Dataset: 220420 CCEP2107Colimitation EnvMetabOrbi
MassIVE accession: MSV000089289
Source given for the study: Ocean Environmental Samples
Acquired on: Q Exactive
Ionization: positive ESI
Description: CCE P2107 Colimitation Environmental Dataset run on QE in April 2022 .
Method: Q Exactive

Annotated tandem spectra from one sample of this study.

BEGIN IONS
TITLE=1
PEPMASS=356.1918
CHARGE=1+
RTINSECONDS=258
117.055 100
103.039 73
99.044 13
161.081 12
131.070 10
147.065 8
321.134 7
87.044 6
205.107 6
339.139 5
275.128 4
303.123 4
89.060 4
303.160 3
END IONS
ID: Ion C14H30NO9+, likely [M+NH4]+ of C14H26O9; structure open. Class: Carboxylic acids and derivatives.
Possible structures for C14H26O9 [M+NH4]+ (probability): COC(=O)COCCOCCOCCOCCOCC(=O)OC, p=0.12; O=C(O)CCOCCOCCOCCOCCOCCC(=O)O, p=0.03; none of these, p=0.85
Fragment ions: m/z 205.107 C9H17O5+ loss of C5H13NO4; m/z 161.081 C7H13O4+ loss of C7H17NO5; m/z 147.065 C6H11O4+; m/z 131.070 C6H11O3+; m/z 117.055 C5H9O3+; m/z 103.039 C4H7O3+; m/z 99.044 C5H7O2+; m/z 87.044 C4H7O2+

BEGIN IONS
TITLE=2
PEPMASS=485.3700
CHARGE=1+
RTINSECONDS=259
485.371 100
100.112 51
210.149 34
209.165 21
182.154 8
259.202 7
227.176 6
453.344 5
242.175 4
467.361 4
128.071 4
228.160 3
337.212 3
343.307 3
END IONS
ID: Ion C25H49N4O5+, likely [M+H]+ of C25H48N4O5; structure open.
Fragment ions: m/z 485.371 C25H49N4O5+ (precursor); m/z 467.361 C25H47N4O4+ loss of H2O; m/z 453.344 C24H45N4O4+ loss of CH4O; m/z 343.307 C18H39N4O2+ loss of C7H10O3; m/z 259.202 C13H27N2O3+; m/z 242.175 C13H24NO3+; m/z 228.160 C12H22NO3+; m/z 227.176 C12H23N2O2+; m/z 210.149 C12H20NO2+; m/z 209.165 C12H21N2O+; m/z 182.154 C11H20NO+; m/z 128.071 C6H10NO2+; m/z 100.112 C6H14N+

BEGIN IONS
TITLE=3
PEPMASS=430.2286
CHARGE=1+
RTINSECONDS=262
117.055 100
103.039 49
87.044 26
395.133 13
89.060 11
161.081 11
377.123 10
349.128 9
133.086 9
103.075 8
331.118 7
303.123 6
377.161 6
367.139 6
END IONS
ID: Ion C17H36NO11+, likely [M+NH4]+ of C17H32O11; structure open.
Possible structures for C17H32O11 [M+NH4]+ (probability): COC(=O)COCCOCCOCCOCCOCCOCCOCC(=O)O, p=0.44; none of these, p=0.56
Fragment ions: m/z 161.081 C7H13O4+; m/z 133.086 C6H13O3+; m/z 117.055 C5H9O3+; m/z 103.075 C5H11O2+; m/z 103.039 C4H7O3+; m/z 89.060 C4H9O2+; m/z 87.044 C4H7O2+

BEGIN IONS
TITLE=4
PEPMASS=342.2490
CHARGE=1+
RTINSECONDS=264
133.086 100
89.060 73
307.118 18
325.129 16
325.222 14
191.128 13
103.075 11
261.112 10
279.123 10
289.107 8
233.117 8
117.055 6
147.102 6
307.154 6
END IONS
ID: Ion C15H36NO7+, likely [M+NH4]+ of C15H32O7; structure open.
Fragment ions: m/z 325.222 C15H33O7+ loss of NH3; m/z 147.102 C7H15O3+ loss of C8H21NO4; m/z 133.086 C6H13O3+; m/z 117.055 C5H9O3+; m/z 103.075 C5H11O2+; m/z 89.060 C4H9O2+

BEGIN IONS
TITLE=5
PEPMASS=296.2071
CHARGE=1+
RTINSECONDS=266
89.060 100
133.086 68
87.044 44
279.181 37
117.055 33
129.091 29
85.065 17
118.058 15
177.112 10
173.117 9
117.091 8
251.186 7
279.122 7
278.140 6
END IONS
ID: Ion C13H30NO6+, likely [M+NH4]+ of C13H26O6; structure open.
Possible structures for C13H26O6 [M+NH4]+ (probability): C=CCOCCOCCOCCOCCOCCO, p=0.49; none of these, p=0.51
Fragment ions: m/z 279.181 C13H27O6+ loss of NH3; m/z 251.186 C12H27O5+ loss of CH3NO; m/z 177.112 C8H17O4+ loss of C5H13NO2; m/z 133.086 C6H13O3+ loss of C7H17NO3; m/z 129.091 C7H13O2+ loss of C6H17NO4; m/z 117.091 C6H13O2+ loss of C7H17NO4; m/z 117.055 C5H9O3+ loss of C8H21NO3; m/z 89.060 C4H9O2+; m/z 87.044 C4H7O2+; m/z 85.065 C5H9O+

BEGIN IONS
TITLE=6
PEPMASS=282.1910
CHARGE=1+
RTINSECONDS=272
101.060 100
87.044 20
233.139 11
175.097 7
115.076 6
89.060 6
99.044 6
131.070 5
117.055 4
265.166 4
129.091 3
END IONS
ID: Ion C12H28NO6+, likely [M+NH4]+ of C12H24O6; structure open.
Fragment ions: m/z 265.166 C12H25O6+ loss of NH3; m/z 233.139 C11H21O5+ loss of CH7NO; m/z 131.070 C6H11O3+ loss of C6H17NO3; m/z 117.055 C5H9O3+ loss of C7H19NO3; m/z 115.076 C6H11O2+ loss of C6H17NO4; m/z 101.060 C5H9O2+ loss of C7H19NO4; m/z 99.044 C5H7O2+ loss of C7H21NO4; m/z 89.060 C4H9O2+ loss of C8H19NO4; m/z 87.044 C4H7O2+ loss of C8H21NO4

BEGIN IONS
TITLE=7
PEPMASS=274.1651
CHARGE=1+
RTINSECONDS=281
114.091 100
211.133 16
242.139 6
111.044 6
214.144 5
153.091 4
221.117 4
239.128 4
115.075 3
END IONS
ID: Composition C13H24NO5+; not identified further.
Fragment ions: m/z 242.139 C12H20NO4+ loss of CH4O; m/z 214.144 C11H20NO3+ loss of C2H4O2; m/z 211.133 C12H19O3+ loss of CH5NO2; m/z 153.091 C9H13O2+ loss of C4H11NO3; m/z 114.091 C6H12NO+ loss of C7H12O4; m/z 111.044 C6H7O2+ loss of C7H17NO3

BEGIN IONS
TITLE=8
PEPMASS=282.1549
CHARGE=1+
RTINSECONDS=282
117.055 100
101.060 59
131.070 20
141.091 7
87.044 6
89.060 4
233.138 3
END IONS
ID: Composition C11H24NO7+; not identified further.
Fragment ions: m/z 141.091 C8H13O2+ loss of C3H11NO5; m/z 131.070 C6H11O3+ loss of C5H13NO4; m/z 117.055 C5H9O3+ loss of C6H15NO4; m/z 101.060 C5H9O2+ loss of C6H15NO5; m/z 87.044 C4H7O2+ loss of C7H17NO5

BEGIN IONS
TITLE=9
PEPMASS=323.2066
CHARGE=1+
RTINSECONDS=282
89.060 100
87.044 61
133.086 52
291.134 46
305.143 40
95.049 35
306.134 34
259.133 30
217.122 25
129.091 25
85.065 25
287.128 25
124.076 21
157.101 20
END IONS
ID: Ion C15H31O7+, likely [M+H]+ of C15H30O7; structure open.
Possible structures for C15H30O7 [M+H]+ (probability): C=CCOCCOCCOCCOCCOCCOCCO, p=0.16; none of these, p=0.84
Fragment ions: m/z 157.101 C12H13+ loss of C3H18O7; m/z 133.086 C6H13O3+ loss of C9H18O4; m/z 129.091 C7H13O2+ loss of C8H18O5; m/z 95.049 C6H7O+; m/z 89.060 C4H9O2+; m/z 87.044 C4H7O2+; m/z 85.065 C5H9O+

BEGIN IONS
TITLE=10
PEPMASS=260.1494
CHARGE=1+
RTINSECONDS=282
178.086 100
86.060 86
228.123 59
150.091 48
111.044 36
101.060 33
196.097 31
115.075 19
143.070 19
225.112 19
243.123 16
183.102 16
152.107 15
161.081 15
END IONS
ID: Composition C12H22NO5+; not identified further.
Fragment ions: m/z 243.123 C12H19O5+ loss of NH3; m/z 228.123 C11H18NO4+ loss of CH4O; m/z 225.112 C12H17O4+ loss of H2O + NH3; m/z 196.097 C10H14NO3+ loss of C2H8O2; m/z 183.102 C10H15O3+ loss of C2H7NO2; m/z 178.086 C10H12NO2+ loss of C2H10O3; m/z 161.081 C7H13O4+ loss of C5H9NO; m/z 152.107 C9H14NO+ loss of C3H8O4; m/z 150.091 C9H12NO+ loss of C3H10O4; m/z 143.070 C7H11O3+ loss of C5H11NO2; m/z 115.075 C6H11O2+ loss of C6H11NO3; m/z 111.044 C6H7O2+ loss of C6H15NO3; m/z 101.060 C5H9O2+ loss of C7H13NO3; m/z 86.060 C4H8NO+ loss of C8H14O4

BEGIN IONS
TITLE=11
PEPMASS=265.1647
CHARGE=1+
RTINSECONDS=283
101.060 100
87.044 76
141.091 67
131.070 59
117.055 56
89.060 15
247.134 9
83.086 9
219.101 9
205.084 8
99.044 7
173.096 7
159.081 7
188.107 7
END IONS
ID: Ion C12H25O6+, likely [M+H]+ of C12H24O6; structure open.
Possible structures for C12H24O6 [M+H]+ (probability): 18-Crown-6, C1COCCOCCOCCOCCOCCO1, p=0.10; none of these, p=0.90
Fragment ions: m/z 141.091 C8H13O2+ loss of C4H12O4; m/z 131.070 C6H11O3+ loss of C6H14O3; m/z 117.055 C5H9O3+ loss of C7H16O3; m/z 101.060 C5H9O2+ loss of C7H16O4; m/z 99.044 C5H7O2+ loss of C7H18O4; m/z 89.060 C4H9O2+ loss of C8H16O4; m/z 87.044 C4H7O2+ loss of C8H18O4; m/z 83.086 C6H11+ loss of C6H14O6

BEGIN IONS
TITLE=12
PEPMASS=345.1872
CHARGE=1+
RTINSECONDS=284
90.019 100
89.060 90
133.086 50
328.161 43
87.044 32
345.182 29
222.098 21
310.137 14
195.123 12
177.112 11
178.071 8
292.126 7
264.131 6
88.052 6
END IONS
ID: Ion C12H29N2O9+, likely [M+NH4]+ of C12H25NO9; structure open.
Possible structures for C12H25NO9 [M+NH4]+ (probability): O=[N+]([O-])OCCOCCOCCOCCOCCOCCO (in silico), p=0.12; none of these, p=0.88
Fragment ions: m/z 328.161 C12H26NO9+ loss of NH3; m/z 195.123 C8H19O5+ loss of C4H10N2O4; m/z 178.071 C6H12NO5+ loss of C6H17NO4; m/z 177.112 C8H17O4+ loss of C4H12N2O5; m/z 133.086 C6H13O3+; m/z 90.019 C2H4NO3+; m/z 89.060 C4H9O2+; m/z 87.044 C4H7O2+

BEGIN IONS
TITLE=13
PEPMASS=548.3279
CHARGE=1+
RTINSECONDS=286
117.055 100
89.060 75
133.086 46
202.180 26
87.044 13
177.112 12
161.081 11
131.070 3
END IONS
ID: Composition C23H50NO13+; not identified further.
Fragment ions: m/z 202.180 C11H24NO2+; m/z 177.112 C8H17O4+; m/z 161.081 C7H13O4+; m/z 133.086 C6H13O3+; m/z 117.055 C5H9O3+; m/z 89.060 C4H9O2+; m/z 87.044 C4H7O2+

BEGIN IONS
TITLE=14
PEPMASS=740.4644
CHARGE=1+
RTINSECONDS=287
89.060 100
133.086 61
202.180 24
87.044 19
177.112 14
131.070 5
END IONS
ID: Composition C32H70NO17+; not identified further. Class: Organooxygen compounds.
Fragment ions: m/z 202.180 C11H24NO2+; m/z 177.112 C8H17O4+; m/z 133.086 C6H13O3+; m/z 131.070 C6H11O3+; m/z 89.060 C4H9O2+; m/z 87.044 C4H7O2+

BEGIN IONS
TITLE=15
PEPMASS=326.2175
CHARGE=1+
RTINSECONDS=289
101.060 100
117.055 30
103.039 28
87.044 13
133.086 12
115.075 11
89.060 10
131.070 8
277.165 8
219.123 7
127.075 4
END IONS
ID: Ion C14H32NO7+, likely [M+NH4]+ of C14H28O7; structure open.
Fragment ions: m/z 277.165 C13H25O6+ loss of CH7NO; m/z 133.086 C6H13O3+ loss of C8H19NO4; m/z 131.070 C6H11O3+ loss of C8H21NO4; m/z 117.055 C5H9O3+; m/z 115.075 C6H11O2+; m/z 103.039 C4H7O3+; m/z 101.060 C5H9O2+; m/z 89.060 C4H9O2+; m/z 87.044 C4H7O2+

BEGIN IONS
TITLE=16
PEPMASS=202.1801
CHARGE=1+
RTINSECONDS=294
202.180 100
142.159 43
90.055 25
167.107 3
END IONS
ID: Ion C11H24NO2+, likely [M+H]+ of C11H23NO2; structure open. Class: Carboxylic acids and derivatives.
Fragment ions: m/z 202.180 C11H24NO2+ (precursor); m/z 142.159 C9H20N+ loss of C2H4O2; m/z 90.055 C3H8NO2+ loss of C8H16

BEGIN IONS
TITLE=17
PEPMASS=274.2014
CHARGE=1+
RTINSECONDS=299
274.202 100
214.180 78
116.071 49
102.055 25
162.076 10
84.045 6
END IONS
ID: Ion C14H28NO4+, likely [M+H]+ of C14H27NO4; structure open.
Possible structures for C14H27NO4 [M+H]+ (probability): 3-[2-carboxyethyl(octyl)amino]propanoic acid, CCCCCCCCN(CCC(=O)O)CCC(=O)O, p=0.36; 3-[2-carboxyethyl(2-ethylhexyl)amino]propanoic acid, CCCCC(CC)CN(CCC(=O)O)CCC(=O)O, p=0.18; none of these, p=0.46
Fragment ions: m/z 274.202 C14H28NO4+ (precursor); m/z 214.180 C12H24NO2+ loss of C2H4O2; m/z 162.076 C6H12NO4+ loss of C8H16; m/z 116.071 C5H10NO2+ loss of C9H18O2; m/z 102.055 C4H8NO2+ loss of C10H20O2; m/z 84.045 C4H6NO+ loss of C10H22O3

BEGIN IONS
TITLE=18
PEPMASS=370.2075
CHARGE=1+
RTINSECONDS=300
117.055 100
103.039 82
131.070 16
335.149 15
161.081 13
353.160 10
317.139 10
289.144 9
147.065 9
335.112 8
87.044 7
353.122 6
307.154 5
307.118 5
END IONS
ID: Ion C15H32NO9+, likely [M+NH4]+ of C15H28O9; structure open.
Fragment ions: m/z 161.081 C7H13O4+; m/z 147.065 C6H11O4+; m/z 131.070 C6H11O3+; m/z 117.055 C5H9O3+; m/z 103.039 C4H7O3+; m/z 87.044 C4H7O2+

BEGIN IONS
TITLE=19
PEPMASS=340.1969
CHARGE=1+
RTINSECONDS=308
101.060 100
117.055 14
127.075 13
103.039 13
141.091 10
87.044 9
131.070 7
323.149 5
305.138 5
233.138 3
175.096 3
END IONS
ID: Ion C14H30NO8+, likely [M+NH4]+ of C14H26O8; structure open.
Fragment ions: m/z 141.091 C8H13O2+ loss of C6H17NO6; m/z 131.070 C6H11O3+; m/z 127.075 C7H11O2+; m/z 117.055 C5H9O3+; m/z 103.039 C4H7O3+; m/z 101.060 C5H9O2+; m/z 87.044 C4H7O2+

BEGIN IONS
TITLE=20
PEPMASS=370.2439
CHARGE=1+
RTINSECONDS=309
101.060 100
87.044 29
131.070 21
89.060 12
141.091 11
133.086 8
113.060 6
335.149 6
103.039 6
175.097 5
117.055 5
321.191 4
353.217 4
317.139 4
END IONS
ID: Ion C16H36NO8+, likely [M+NH4]+ of C16H32O8; structure open.
Fragment ions: m/z 321.191 C15H29O7+ loss of CH7NO; m/z 175.097 C8H15O4+ loss of C8H21NO4; m/z 141.091 C8H13O2+; m/z 133.086 C6H13O3+; m/z 131.070 C6H11O3+; m/z 117.055 C5H9O3+; m/z 113.060 C6H9O2+; m/z 103.039 C4H7O3+; m/z 101.060 C5H9O2+; m/z 89.060 C4H9O2+; m/z 87.044 C4H7O2+

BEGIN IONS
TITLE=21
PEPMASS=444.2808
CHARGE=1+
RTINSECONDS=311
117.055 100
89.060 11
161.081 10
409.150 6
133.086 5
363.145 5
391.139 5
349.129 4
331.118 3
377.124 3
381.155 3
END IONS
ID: Ion C19H42NO10+, likely [M+NH4]+ of C19H38O10; structure open.
Fragment ions: m/z 161.081 C7H13O4+; m/z 133.086 C6H13O3+; m/z 117.055 C5H9O3+; m/z 89.060 C4H9O2+

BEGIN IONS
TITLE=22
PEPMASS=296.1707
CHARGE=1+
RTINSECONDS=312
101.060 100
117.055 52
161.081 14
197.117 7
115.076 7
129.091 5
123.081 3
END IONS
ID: Ion C12H26NO7+, likely [M+NH4]+ of C12H22O7; structure open.
Fragment ions: m/z 197.117 C11H17O3+ loss of CH9NO4; m/z 161.081 C7H13O4+ loss of C5H13NO3; m/z 129.091 C7H13O2+ loss of C5H13NO5; m/z 117.055 C5H9O3+ loss of C7H17NO4; m/z 115.076 C6H11O2+ loss of C6H15NO5; m/z 101.060 C5H9O2+ loss of C7H17NO5

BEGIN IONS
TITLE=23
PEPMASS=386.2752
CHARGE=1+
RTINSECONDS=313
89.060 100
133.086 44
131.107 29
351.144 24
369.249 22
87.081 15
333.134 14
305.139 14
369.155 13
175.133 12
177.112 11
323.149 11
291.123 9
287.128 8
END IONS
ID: Ion C17H40NO8+, likely [M+NH4]+ of C17H36O8; structure open.
Possible structures for C17H36O8 [M+NH4]+ (probability): CCCOCCOCCOCCOCCOCCOCCOCCO, p=0.27; CC(C)OCCOCCOCCOCCOCCOCCOCCO, p=0.07; none of these, p=0.66
Fragment ions: m/z 369.249 C17H37O8+ loss of NH3; m/z 177.112 C8H17O4+; m/z 175.133 C9H19O3+; m/z 133.086 C6H13O3+; m/z 131.107 C7H15O2+; m/z 89.060 C4H9O2+; m/z 87.081 C5H11O+

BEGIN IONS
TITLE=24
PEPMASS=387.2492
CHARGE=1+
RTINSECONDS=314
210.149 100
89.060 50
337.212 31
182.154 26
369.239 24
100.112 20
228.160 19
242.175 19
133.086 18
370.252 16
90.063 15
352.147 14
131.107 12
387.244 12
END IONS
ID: Ion C19H35N2O6+, likely [M+H]+ of C19H34N2O6; structure open.
Fragment ions: m/z 369.239 C19H33N2O5+ loss of H2O; m/z 337.212 C18H29N2O4+ loss of CH6O2; m/z 242.175 C13H24NO3+ loss of C6H11NO3; m/z 228.160 C12H22NO3+ loss of C7H13NO3; m/z 210.149 C12H20NO2+ loss of C7H15NO4; m/z 182.154 C11H20NO+; m/z 133.086 C6H13O3+; m/z 131.107 C7H15O2+; m/z 100.112 C6H14N+; m/z 89.060 C4H9O2+

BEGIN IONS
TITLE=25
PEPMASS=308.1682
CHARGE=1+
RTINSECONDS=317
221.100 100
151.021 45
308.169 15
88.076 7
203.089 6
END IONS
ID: Composition C17H26NO2S+; not identified further.
Fragment ions: m/z 308.169 C17H26NO2S+ (precursor); m/z 221.100 C13H17OS+ loss of C4H9NO; m/z 203.089 C13H15S+ loss of C4H11NO2; m/z 151.021 C8H7OS+ loss of C9H19NO; m/z 88.076 C4H10NO+

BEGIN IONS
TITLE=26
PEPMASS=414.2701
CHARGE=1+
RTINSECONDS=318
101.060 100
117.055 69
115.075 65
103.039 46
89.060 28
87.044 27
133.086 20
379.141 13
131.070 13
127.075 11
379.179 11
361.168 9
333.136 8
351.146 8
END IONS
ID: Ion C18H40NO9+, likely [M+NH4]+ of C18H36O9; structure open.
Fragment ions: m/z 133.086 C6H13O3+; m/z 131.070 C6H11O3+; m/z 127.075 C7H11O2+; m/z 117.055 C5H9O3+; m/z 115.075 C6H11O2+; m/z 103.039 C4H7O3+; m/z 101.060 C5H9O2+; m/z 89.060 C4H9O2+; m/z 87.044 C4H7O2+

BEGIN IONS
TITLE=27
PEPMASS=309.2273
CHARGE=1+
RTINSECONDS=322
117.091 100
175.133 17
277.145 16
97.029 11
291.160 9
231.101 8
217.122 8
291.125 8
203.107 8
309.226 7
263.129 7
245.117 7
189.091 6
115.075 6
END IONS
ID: Ion C15H33O6+, likely [M+H]+ of C15H32O6; structure open.
Fragment ions: m/z 309.226 C15H33O6+ (precursor); m/z 175.133 C9H19O3+ loss of C6H14O3; m/z 117.091 C6H13O2+ loss of C9H20O4; m/z 115.075 C6H11O2+ loss of C9H22O4; m/z 97.029 C5H5O2+

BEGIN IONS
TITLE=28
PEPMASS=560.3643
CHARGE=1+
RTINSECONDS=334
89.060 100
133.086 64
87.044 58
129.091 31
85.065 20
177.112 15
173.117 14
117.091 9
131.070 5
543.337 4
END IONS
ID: Ion C25H54NO12+, likely [M+NH4]+ of C25H50O12; structure open.
Possible structures for C25H50O12 [M+NH4]+ (probability): C=CCOCCOCCOCCOCCOCCOCCOCCOCCOCCOCCOCCO, p=0.44; CC(C)(C)OC(=O)CCOCCOCCOCCOCCOCCOCCOCCOCCOCCO, p=0.05; C=C(C)OCCOCCOCCOCCOCCOCCOCCOCCOCCOCCOCCO (in silico), p=0.03; none of these, p=0.48
Fragment ions: m/z 543.337 C25H51O12+ loss of NH3; m/z 177.112 C8H17O4+; m/z 173.117 C9H17O3+; m/z 133.086 C6H13O3+; m/z 131.070 C6H11O3+; m/z 129.091 C7H13O2+; m/z 117.091 C6H13O2+; m/z 89.060 C4H9O2+; m/z 87.044 C4H7O2+; m/z 85.065 C5H9O+

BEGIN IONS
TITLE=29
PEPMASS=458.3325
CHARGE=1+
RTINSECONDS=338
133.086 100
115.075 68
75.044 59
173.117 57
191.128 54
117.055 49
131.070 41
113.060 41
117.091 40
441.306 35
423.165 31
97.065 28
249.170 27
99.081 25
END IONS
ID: Ion C21H48NO9+, likely [M+NH4]+ of C21H44O9; structure open.
Fragment ions: m/z 441.306 C21H45O9+ loss of NH3; m/z 249.170 C12H25O5+; m/z 191.128 C9H19O4+; m/z 173.117 C9H17O3+; m/z 133.086 C6H13O3+; m/z 131.070 C6H11O3+; m/z 117.091 C6H13O2+; m/z 117.055 C5H9O3+; m/z 115.075 C6H11O2+; m/z 113.060 C6H9O2+; m/z 99.081 C6H11O+; m/z 97.065 C6H9O+; m/z 75.044 C3H7O2+

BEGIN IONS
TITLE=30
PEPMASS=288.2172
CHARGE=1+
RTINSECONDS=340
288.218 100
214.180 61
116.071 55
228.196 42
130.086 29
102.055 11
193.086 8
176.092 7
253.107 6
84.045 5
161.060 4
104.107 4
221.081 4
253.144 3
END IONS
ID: Composition C15H30NO4+; not identified further.
Fragment ions: m/z 288.218 C15H30NO4+ (precursor); m/z 228.196 C13H26NO2+ loss of C2H4O2; m/z 214.180 C12H24NO2+ loss of C3H6O2; m/z 176.092 C7H14NO4+ loss of C8H16; m/z 130.086 C6H12NO2+ loss of C9H18O2; m/z 116.071 C5H10NO2+ loss of C10H20O2; m/z 104.107 C5H14NO+ loss of C10H16O3; m/z 102.055 C4H8NO2+ loss of C11H22O2; m/z 84.045 C4H6NO+

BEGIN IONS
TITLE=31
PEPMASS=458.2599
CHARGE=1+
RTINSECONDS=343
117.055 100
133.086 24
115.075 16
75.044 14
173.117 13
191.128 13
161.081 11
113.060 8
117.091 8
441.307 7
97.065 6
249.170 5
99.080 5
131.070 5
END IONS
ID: Ion C19H40NO11+, likely [M+NH4]+ of C19H36O11; structure open.
Possible structures (probability): NOCCOCCOCCOCCOCCOCCOCCOCCOCCC(=O)O as [M+H]+, p=0.11; COC(=O)CCOCCOCCOCCOCCOCCOCCOCC(=O)OC as [M+NH4]+, p=0.04; none of these, p=0.85
Fragment ions: m/z 249.170 C12H25O5+; m/z 191.128 C9H19O4+; m/z 173.117 C9H17O3+; m/z 161.081 C7H13O4+; m/z 133.086 C6H13O3+; m/z 131.070 C6H11O3+; m/z 117.091 C6H13O2+; m/z 117.055 C5H9O3+; m/z 115.075 C6H11O2+; m/z 113.060 C6H9O2+; m/z 99.080 C6H11O+; m/z 97.065 C6H9O+; m/z 75.044 C3H7O2+

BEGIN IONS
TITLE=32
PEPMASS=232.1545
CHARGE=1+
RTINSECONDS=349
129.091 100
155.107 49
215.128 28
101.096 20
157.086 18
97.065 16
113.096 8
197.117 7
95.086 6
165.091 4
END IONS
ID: Composition C11H22NO4+; not identified further.
Fragment ions: m/z 215.128 C11H19O4+ loss of NH3; m/z 197.117 C11H17O3+ loss of H2O + NH3; m/z 157.086 C8H13O3+ loss of C3H9NO; m/z 155.107 C9H15O2+ loss of C2H7NO2; m/z 129.091 C7H13O2+ loss of C4H9NO2; m/z 113.096 C7H13O+ loss of C4H9NO3; m/z 101.096 C6H13O+ loss of C5H9NO3; m/z 97.065 C6H9O+ loss of C5H13NO3; m/z 95.086 C7H11+ loss of C4H11NO4

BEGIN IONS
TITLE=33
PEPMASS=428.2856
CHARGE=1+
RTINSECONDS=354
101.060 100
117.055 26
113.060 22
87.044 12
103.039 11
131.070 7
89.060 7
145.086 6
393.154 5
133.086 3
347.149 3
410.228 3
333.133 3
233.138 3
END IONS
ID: Ion C19H42NO9+, likely [M+NH4]+ of C19H38O9; structure open.
Fragment ions: m/z 145.086 C7H13O3+; m/z 131.070 C6H11O3+; m/z 117.055 C5H9O3+; m/z 113.060 C6H9O2+; m/z 103.039 C4H7O3+; m/z 101.060 C5H9O2+; m/z 89.060 C4H9O2+; m/z 87.044 C4H7O2+
